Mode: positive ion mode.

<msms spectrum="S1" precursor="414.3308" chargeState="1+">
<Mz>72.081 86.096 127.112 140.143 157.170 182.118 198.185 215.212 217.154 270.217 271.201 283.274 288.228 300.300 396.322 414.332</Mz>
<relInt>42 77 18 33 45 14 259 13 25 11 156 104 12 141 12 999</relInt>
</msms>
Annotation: Ion C22H44N3O4+, likely [M+H]+ of C22H43N3O4; structure open. Likely class: Fatty Acyls. tR 4.0 min.
Peak formulas, by exact mass: m/z 414.332 C22H44N3O4+ precursor; m/z 396.322 C22H42N3O3+ (H2O lost); m/z 300.300 C17H38N3O+; m/z 288.228 C14H30N3O3+; m/z 283.274 C17H35N2O+; m/z 271.201 C14H27N2O3+; m/z 270.217 C14H28N3O2+; m/z 217.154 C10H21N2O3+; m/z 215.212 C12H27N2O+; m/z 198.185 C12H24NO+; m/z 182.118 C10H16NO2+; m/z 157.170 C9H21N2+; m/z 140.143 C9H18N+; m/z 127.112 C8H15O+; m/z 86.096 C5H12N+; m/z 72.081 C4H10N+

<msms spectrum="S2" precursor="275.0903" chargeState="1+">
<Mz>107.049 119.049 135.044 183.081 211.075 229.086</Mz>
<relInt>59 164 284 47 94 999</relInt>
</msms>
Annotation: Ion C15H15O5+, likely [M+H]+ of C15H14O5; structure open. Likely class: Stilbenes. tR 3.6 min.
Peak formulas, by exact mass: m/z 229.086 C14H13O3+ (CH2O2 lost); m/z 211.075 C14H11O2+ (CH2O2 + H2O lost); m/z 183.081 C13H11O+ (C2H4O4 lost); m/z 135.044 C8H7O2+; m/z 119.049 C8H7O+; m/z 107.049 C7H7O+

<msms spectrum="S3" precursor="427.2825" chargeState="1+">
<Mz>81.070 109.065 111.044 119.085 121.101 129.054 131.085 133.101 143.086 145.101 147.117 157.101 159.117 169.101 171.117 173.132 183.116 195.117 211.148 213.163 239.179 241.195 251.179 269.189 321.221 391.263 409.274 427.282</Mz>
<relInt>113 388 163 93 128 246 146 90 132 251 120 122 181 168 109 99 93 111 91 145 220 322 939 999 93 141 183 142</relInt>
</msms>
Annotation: Ion formula C27H39O4+; adduct and structure open. tR 4.1 min.
Peak formulas, by exact mass: m/z 427.282 C27H39O4+ precursor; m/z 409.274 C27H37O3+ (H2O lost); m/z 391.263 C27H35O2+ (2 H2O lost); m/z 321.221 C23H29O+; m/z 269.189 C19H25O+; m/z 251.179 C19H23+; m/z 241.195 C18H25+; m/z 239.179 C18H23+; m/z 213.163 C16H21+; m/z 211.148 C16H19+; m/z 195.117 C15H15+; m/z 183.116 C14H15+; m/z 173.132 C13H17+; m/z 171.117 C13H15+; m/z 169.101 C13H13+; m/z 159.117 C12H15+; m/z 157.101 C12H13+; m/z 147.117 C11H15+; m/z 145.101 C11H13+; m/z 143.086 C11H11+; m/z 133.101 C10H13+; m/z 131.085 C10H11+; m/z 129.054 C6H9O3+; m/z 121.101 C9H13+; m/z 119.085 C9H11+; m/z 111.044 C6H7O2+; m/z 109.065 C7H9O+; m/z 81.070 C6H9+

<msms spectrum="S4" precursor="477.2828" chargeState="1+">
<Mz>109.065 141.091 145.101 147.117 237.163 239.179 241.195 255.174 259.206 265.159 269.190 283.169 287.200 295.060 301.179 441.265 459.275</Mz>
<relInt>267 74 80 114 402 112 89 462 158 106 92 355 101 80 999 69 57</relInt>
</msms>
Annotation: Ion formula C27H41O7+; adduct and structure open. tR 3.7 min.
Peak formulas, by exact mass: m/z 459.275 C27H39O6+ (H2O lost); m/z 301.179 C19H25O3+; m/z 287.200 C19H27O2+; m/z 283.169 C19H23O2+; m/z 269.190 C19H25O+; m/z 259.206 C18H27O+; m/z 255.174 C18H23O+; m/z 241.195 C18H25+; m/z 239.179 C18H23+; m/z 237.163 C18H21+; m/z 147.117 C11H15+; m/z 145.101 C11H13+; m/z 141.091 C8H13O2+; m/z 109.065 C7H9O+

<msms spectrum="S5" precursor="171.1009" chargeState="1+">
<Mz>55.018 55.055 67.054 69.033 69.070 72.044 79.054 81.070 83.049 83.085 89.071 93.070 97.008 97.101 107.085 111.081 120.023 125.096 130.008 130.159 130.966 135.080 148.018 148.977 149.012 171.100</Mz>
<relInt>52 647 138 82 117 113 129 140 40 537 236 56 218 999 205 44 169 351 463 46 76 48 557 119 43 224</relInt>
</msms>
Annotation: Ion formula C9H15O3+; adduct and structure open. tR 3.9 min.
Peak formulas, by exact mass: m/z 171.100 C9H15O3+ precursor; m/z 135.080 C9H11O+ (2 H2O lost); m/z 125.096 C8H13O+ (CH2O2 lost); m/z 111.081 C7H11O+ (C2H4O2 lost); m/z 107.085 C8H11+ (CH2O2 + H2O lost); m/z 97.101 C7H13+ (C2H2O3 lost); m/z 93.070 C7H9+ (C2H6O3 lost); m/z 83.085 C6H11+ (C3H4O3 lost); m/z 83.049 C5H7O+ (C4H8O2 lost); m/z 81.070 C6H9+ (C3H6O3 lost); m/z 79.054 C6H7+ (C3H8O3 lost); m/z 69.070 C5H9+; m/z 69.033 C4H5O+; m/z 67.054 C5H7+; m/z 55.055 C4H7+; m/z 55.018 C3H3O+

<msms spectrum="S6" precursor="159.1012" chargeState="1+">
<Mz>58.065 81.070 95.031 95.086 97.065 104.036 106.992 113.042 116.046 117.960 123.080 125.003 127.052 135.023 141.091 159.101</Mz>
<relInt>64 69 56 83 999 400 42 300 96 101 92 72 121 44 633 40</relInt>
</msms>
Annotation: Ion C8H15O3+, likely [M+H]+ of C8H14O3; structure open. tR 3.6 min.
Peak formulas, by exact mass: m/z 159.101 C8H15O3+ precursor; m/z 141.091 C8H13O2+ (H2O lost); m/z 123.080 C8H11O+ (2 H2O lost); m/z 97.065 C6H9O+ (C2H6O2 lost); m/z 95.086 C7H11+ (CH2O2 + H2O lost); m/z 81.070 C6H9+ (C2H6O3 lost)

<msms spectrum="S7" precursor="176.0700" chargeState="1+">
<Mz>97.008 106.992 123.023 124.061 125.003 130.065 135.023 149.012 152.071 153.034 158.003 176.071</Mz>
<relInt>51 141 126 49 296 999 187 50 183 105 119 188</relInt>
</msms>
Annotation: Ion formula C10H10NO2+; adduct and structure open. tR 4.1 min.
Peak formulas, by exact mass: m/z 176.071 C10H10NO2+ precursor; m/z 130.065 C9H8N+ (CH2O2 lost)

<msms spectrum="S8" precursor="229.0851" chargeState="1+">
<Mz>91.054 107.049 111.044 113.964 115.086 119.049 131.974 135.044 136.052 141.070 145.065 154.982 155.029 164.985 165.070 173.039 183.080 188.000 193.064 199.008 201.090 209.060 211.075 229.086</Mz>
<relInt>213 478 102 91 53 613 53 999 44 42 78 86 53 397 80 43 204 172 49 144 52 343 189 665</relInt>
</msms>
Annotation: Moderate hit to Resveratrol, Oc1ccc(C=Cc2cc(O)cc(O)c2)cc1; C14H12O3 as [M+H]+. The formula is firmer than the structure. May be an in-source fragment of S2. tR 3.6 min.
Peak formulas, by exact mass: m/z 229.086 C14H13O3+ precursor; m/z 211.075 C14H11O2+ (H2O lost); m/z 201.090 C13H13O2+ (CO lost); m/z 193.064 C14H9O+ (2 H2O lost); m/z 183.080 C13H11O+ (CH2O2 lost); m/z 165.070 C13H9+ (CH2O2 + H2O lost); m/z 145.065 C10H9O+ (C4H4O2 lost); m/z 141.070 C11H9+ (C3H4O3 lost); m/z 135.044 C8H7O2+ (C6H6O lost); m/z 119.049 C8H7O+; m/z 111.044 C6H7O2+; m/z 107.049 C7H7O+; m/z 91.054 C7H7+

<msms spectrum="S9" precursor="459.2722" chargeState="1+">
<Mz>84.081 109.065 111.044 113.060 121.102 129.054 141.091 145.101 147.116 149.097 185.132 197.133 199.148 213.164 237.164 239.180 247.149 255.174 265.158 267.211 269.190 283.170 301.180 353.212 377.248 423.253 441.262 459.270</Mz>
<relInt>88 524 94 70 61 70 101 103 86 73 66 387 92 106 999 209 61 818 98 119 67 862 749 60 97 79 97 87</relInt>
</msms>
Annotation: Ion formula C27H39O6+; adduct and structure open. tR 3.7 min.
Peak formulas, by exact mass: m/z 459.270 C27H39O6+ precursor; m/z 441.262 C27H37O5+ (H2O lost); m/z 423.253 C27H35O4+ (2 H2O lost); m/z 377.248 C26H33O2+ (CH6O4 lost); m/z 353.212 C23H29O3+; m/z 301.180 C19H25O3+; m/z 283.170 C19H23O2+; m/z 269.190 C19H25O+; m/z 267.211 C20H27+; m/z 265.158 C19H21O+; m/z 255.174 C18H23O+; m/z 247.149 C19H19+; m/z 239.180 C18H23+; m/z 237.164 C18H21+; m/z 213.164 C16H21+; m/z 199.148 C15H19+; m/z 197.133 C15H17+; m/z 185.132 C14H17+; m/z 149.097 C10H13O+; m/z 147.116 C11H15+; m/z 145.101 C11H13+; m/z 141.091 C8H13O2+; m/z 129.054 C6H9O3+; m/z 121.102 C9H13+; m/z 113.060 C6H9O2+; m/z 111.044 C6H7O2+; m/z 109.065 C7H9O+

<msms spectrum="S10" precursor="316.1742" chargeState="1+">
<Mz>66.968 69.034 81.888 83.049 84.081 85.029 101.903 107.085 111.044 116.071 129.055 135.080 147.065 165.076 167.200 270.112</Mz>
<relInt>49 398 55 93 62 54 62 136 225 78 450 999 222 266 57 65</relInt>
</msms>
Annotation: Ion C15H26NO6+, likely [M+NH4]+ of C15H22O6; structure open. tR 3.8 min.
Peak formulas, by exact mass: m/z 165.076 C6H13O5+; m/z 147.065 C6H11O4+; m/z 135.080 C9H11O+; m/z 129.055 C6H9O3+; m/z 111.044 C6H7O2+; m/z 107.085 C8H11+; m/z 85.029 C4H5O2+; m/z 83.049 C5H7O+; m/z 69.034 C4H5O+

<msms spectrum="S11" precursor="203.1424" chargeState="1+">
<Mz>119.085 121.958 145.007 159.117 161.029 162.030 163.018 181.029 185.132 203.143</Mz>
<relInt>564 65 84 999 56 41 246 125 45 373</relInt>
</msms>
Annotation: Ion formula C14H19O+; adduct and structure open. tR 3.6 min.
Peak formulas, by exact mass: m/z 203.143 C14H19O+ precursor; m/z 185.132 C14H17+ (H2O lost); m/z 159.117 C12H15+ (C2H4O lost); m/z 119.085 C9H11+ (C5H8O lost)

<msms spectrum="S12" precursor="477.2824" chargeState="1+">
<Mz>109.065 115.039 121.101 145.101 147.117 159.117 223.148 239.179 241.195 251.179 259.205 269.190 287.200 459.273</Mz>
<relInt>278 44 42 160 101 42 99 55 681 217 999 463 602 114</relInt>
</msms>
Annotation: Best ion formula, uncertain: C27H41O7+. tR 4.1 min.
Peak formulas, by exact mass: m/z 459.273 C27H39O6+ (H2O lost); m/z 287.200 C19H27O2+; m/z 269.190 C19H25O+; m/z 259.205 C18H27O+; m/z 251.179 C19H23+; m/z 241.195 C18H25+; m/z 239.179 C18H23+; m/z 223.148 C17H19+; m/z 159.117 C12H15+; m/z 147.117 C11H15+; m/z 145.101 C11H13+; m/z 121.101 C9H13+; m/z 115.039 C5H7O3+; m/z 109.065 C7H9O+

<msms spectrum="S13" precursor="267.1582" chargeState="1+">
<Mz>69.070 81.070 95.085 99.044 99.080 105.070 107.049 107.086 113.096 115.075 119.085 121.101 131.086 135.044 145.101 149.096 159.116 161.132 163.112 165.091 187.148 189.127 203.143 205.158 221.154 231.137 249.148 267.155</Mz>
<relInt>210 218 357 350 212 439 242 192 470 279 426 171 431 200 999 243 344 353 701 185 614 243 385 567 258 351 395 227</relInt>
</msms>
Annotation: Ion formula C15H23O4+; adduct and structure open. tR 3.6 min.
Peak formulas, by exact mass: m/z 249.148 C15H21O3+ (H2O lost); m/z 231.137 C15H19O2+ (2 H2O lost); m/z 221.154 C14H21O2+ (CH2O2 lost); m/z 205.158 C14H21O+ (CH2O3 lost); m/z 203.143 C14H19O+ (CH2O2 + H2O lost); m/z 189.127 C13H17O+ (C2H6O3 lost); m/z 187.148 C14H19+ (CH4O4 lost); m/z 165.091 C10H13O2+; m/z 163.112 C11H15O+; m/z 161.132 C12H17+; m/z 159.116 C12H15+; m/z 149.096 C10H13O+; m/z 145.101 C11H13+; m/z 135.044 C8H7O2+; m/z 131.086 C10H11+; m/z 121.101 C9H13+; m/z 119.085 C9H11+; m/z 115.075 C6H11O2+; m/z 113.096 C7H13O+; m/z 107.086 C8H11+; m/z 107.049 C7H7O+; m/z 105.070 C8H9+; m/z 99.080 C6H11O+; m/z 99.044 C5H7O2+; m/z 95.085 C7H11+; m/z 81.070 C6H9+; m/z 69.070 C5H9+

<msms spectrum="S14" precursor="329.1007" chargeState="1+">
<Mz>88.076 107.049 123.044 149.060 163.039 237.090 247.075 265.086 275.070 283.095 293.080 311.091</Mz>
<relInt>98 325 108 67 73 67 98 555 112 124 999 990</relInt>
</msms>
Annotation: Ion C18H17O6+, likely [M+H]+ of C18H16O6; structure open. tR 3.5 min.
Possible structures for C18H16O6 [M+H]+ (probability): Americanin D, O=CC=Cc1cc(O)c2c(c1)C(CO)C(c1ccc(O)c(O)c1)O2, p=0.07; 2,4-bis(4-hydroxyphenyl)cyclobutane-1,3-dicarboxylic acid, O=C(O)C1C(c2ccc(O)cc2)C(C(=O)O)C1c1ccc(O)cc1, p=0.05; 3,4-bis(2-hydroxyphenyl)cyclobutane-1,2-dicarboxylic acid, O=C(O)C1C(C(=O)O)C(c2ccccc2O)C1c1ccccc1O, p=0.04; none of these, p=0.84
Peak formulas, by exact mass: m/z 311.091 C18H15O5+ (H2O lost); m/z 293.080 C18H13O4+ (2 H2O lost); m/z 275.070 C18H11O3+ (3 H2O lost); m/z 265.086 C17H13O3+ (CH2O2 + H2O lost); m/z 247.075 C17H11O2+ (CH6O4 lost); m/z 237.090 C16H13O2+ (C2H4O4 lost); m/z 163.039 C9H7O3+; m/z 149.060 C9H9O2+; m/z 123.044 C7H7O2+; m/z 107.049 C7H7O+

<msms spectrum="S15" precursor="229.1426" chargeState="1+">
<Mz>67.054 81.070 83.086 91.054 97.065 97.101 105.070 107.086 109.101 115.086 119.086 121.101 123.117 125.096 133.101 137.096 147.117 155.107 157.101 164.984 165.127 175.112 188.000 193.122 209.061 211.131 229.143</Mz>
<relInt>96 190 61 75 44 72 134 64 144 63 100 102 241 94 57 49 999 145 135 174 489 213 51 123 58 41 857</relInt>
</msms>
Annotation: [M+H]+ of C12H20O4. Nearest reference: FA 12:2;O2; the fit is partial. tR 3.9 min.
Peak formulas, by exact mass: m/z 229.143 C12H21O4+ precursor; m/z 193.122 C12H17O2+ (2 H2O lost); m/z 175.112 C12H15O+ (3 H2O lost); m/z 165.127 C11H17O+ (CH2O2 + H2O lost); m/z 157.101 C12H13+ (H8O4 lost); m/z 147.117 C11H15+ (CH6O4 lost); m/z 133.101 C10H13+ (C2H8O4 lost); m/z 123.117 C9H15+; m/z 121.101 C9H13+; m/z 119.086 C9H11+; m/z 109.101 C8H13+; m/z 107.086 C8H11+; m/z 105.070 C8H9+; m/z 97.065 C6H9O+; m/z 91.054 C7H7+; m/z 83.086 C6H11+; m/z 81.070 C6H9+; m/z 67.054 C5H7+

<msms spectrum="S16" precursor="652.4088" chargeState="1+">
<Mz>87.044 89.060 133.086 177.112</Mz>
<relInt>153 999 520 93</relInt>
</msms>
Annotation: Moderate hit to HO-PEG14-OH, OCCOCCOCCOCCOCCOCCOCCOCCOCCOCCOCCOCCOCCOCCO; C28H58O15 as [M+NH4]+. The formula is firmer than the structure. tR 3.5 min.
Peak formulas, by exact mass: m/z 177.112 C8H17O4+; m/z 133.086 C6H13O3+; m/z 89.060 C4H9O2+; m/z 87.044 C4H7O2+

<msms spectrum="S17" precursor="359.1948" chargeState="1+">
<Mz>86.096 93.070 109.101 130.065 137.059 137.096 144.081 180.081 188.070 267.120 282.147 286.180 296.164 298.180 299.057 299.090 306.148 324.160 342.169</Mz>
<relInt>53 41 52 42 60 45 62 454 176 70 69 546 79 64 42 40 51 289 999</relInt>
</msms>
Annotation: Ion C20H27N2O4+, likely [M+H]+ of C20H26N2O4; structure open. tR 4.0 min.
Possible structures for C20H26N2O4 [M+H]+ (probability): O=C(O)CCCCCCCC1NC(C(=O)O)Cc2c1[nH]c1ccccc21 (in silico), p=0.15; none of these, p=0.85
Peak formulas, by exact mass: m/z 342.169 C20H24NO4+ (NH3 lost); m/z 324.160 C20H22NO3+ (H2O + NH3 lost); m/z 306.148 C20H20NO2+ (2 H2O + NH3 lost); m/z 298.180 C19H24NO2+ (CH3NO2 lost); m/z 296.164 C19H22NO2+ (CH5NO2 lost); m/z 286.180 C18H24NO2+ (C2H3NO2 lost); m/z 188.070 C11H10NO2+; m/z 180.081 C13H10N+; m/z 144.081 C10H10N+; m/z 137.096 C9H13O+; m/z 137.059 C8H9O2+; m/z 130.065 C9H8N+; m/z 109.101 C8H13+; m/z 93.070 C7H9+; m/z 86.096 C5H12N+

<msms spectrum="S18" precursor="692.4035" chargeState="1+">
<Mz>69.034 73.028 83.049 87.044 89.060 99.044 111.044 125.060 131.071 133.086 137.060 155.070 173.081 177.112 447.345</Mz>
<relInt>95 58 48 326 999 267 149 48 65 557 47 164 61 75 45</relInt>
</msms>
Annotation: Ion C30H62NO16+, likely [M+NH4]+ of C30H58O16; structure open. tR 3.5 min.
Peak formulas, by exact mass: m/z 447.345 C28H47O4+; m/z 177.112 C8H17O4+; m/z 173.081 C8H13O4+; m/z 155.070 C8H11O3+; m/z 137.060 C8H9O2+; m/z 133.086 C6H13O3+; m/z 131.071 C6H11O3+; m/z 125.060 C7H9O2+; m/z 111.044 C6H7O2+; m/z 99.044 C5H7O2+; m/z 89.060 C4H9O2+; m/z 87.044 C4H7O2+; m/z 83.049 C5H7O+; m/z 73.028 C3H5O2+; m/z 69.034 C4H5O+

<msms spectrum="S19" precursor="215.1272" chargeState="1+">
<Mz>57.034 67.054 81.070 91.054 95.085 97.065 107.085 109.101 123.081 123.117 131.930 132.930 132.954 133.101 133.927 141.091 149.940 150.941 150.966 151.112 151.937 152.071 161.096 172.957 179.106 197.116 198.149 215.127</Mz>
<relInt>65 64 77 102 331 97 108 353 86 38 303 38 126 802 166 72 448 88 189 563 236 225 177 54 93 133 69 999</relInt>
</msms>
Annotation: Ion C11H19O4+, likely [M+H]+ of C11H18O4; structure open. tR 3.5 min.
Peak formulas, by exact mass: m/z 215.127 C11H19O4+ precursor; m/z 197.116 C11H17O3+ (H2O lost); m/z 179.106 C11H15O2+ (2 H2O lost); m/z 161.096 C11H13O+ (3 H2O lost); m/z 151.112 C10H15O+ (CH2O2 + H2O lost); m/z 141.091 C8H13O2+ (C3H6O2 lost); m/z 133.101 C10H13+ (CH6O4 lost); m/z 123.117 C9H15+ (C2H4O4 lost); m/z 123.081 C8H11O+ (C3H8O3 lost); m/z 109.101 C8H13+; m/z 107.085 C8H11+; m/z 97.065 C6H9O+; m/z 95.085 C7H11+; m/z 91.054 C7H7+; m/z 81.070 C6H9+; m/z 67.054 C5H7+; m/z 57.034 C3H5O+

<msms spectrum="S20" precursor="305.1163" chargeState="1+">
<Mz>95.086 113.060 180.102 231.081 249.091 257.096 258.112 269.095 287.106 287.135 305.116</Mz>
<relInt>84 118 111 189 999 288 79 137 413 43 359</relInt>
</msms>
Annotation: Level 4: C20H17O3+. tR 3.9 min.
Peak formulas, by exact mass: m/z 305.116 C20H17O3+ precursor; m/z 287.106 C20H15O2+ (H2O lost); m/z 269.095 C20H13O+ (2 H2O lost); m/z 257.096 C19H13O+ (CH4O2 lost); m/z 249.091 C17H13O2+ (C3H4O lost); m/z 231.081 C17H11O+ (C3H6O2 lost); m/z 113.060 C6H9O2+

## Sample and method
Organism or sample type: Equus asinus
Acquired on: Q Exactive
Study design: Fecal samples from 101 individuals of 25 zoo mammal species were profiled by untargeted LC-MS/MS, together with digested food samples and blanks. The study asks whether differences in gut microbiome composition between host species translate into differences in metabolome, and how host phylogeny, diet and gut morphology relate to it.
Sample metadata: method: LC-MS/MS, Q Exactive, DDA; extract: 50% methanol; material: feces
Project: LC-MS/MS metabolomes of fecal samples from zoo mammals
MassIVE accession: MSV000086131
